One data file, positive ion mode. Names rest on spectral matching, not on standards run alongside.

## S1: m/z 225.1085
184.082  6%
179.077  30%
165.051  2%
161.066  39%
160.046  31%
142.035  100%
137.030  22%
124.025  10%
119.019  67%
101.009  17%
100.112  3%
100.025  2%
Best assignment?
Unknown. Observed at 11 s. CE 30.

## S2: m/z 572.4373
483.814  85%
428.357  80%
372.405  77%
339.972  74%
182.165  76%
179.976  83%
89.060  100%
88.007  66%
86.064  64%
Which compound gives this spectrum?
Unknown. Observed at 59 s. CE 30.

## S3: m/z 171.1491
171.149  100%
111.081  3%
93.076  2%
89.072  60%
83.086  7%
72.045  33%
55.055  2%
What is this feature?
Fragments: 89.072 C3H9N2O+, 83.086 C6H11+, 72.045 C3H6NO+. Likely formula C9H18N2O ([M+H]+, ion C9H19N2O+). Estimated probability 0.90. Observed at 83 s. CE 30.
Candidates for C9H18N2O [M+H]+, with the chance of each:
- 3-Cyclohexyl-1,1-dimethylurea, CN(C)C(=O)NC1CCCCC1: 28%
- other: 72%

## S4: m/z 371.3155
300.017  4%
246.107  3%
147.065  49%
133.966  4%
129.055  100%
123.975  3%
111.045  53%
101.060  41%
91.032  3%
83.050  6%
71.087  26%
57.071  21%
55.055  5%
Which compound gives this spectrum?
Main product ions: 129.055 C6H9O3+, 111.045 C6H7O2+. Level 2: Di(2-ethylhexyl) adipate | C22H42O4 | [M+H]+ | CCCCC(CC)COC(=O)CCCCC(=O)OCC(CC)CCCC. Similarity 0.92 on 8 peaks. Observed at 36 s. CE 30.

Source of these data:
Species: Homo sapiens
Acquired on: Thermo Q Exactive Orbitrap
Extract: methanol
Method: reversed-phase C18, positive mode
Clinical group: healthy control
Material: whole blood
Sample metadata: sample source: Whole blood; disease state: Healthy control
Study: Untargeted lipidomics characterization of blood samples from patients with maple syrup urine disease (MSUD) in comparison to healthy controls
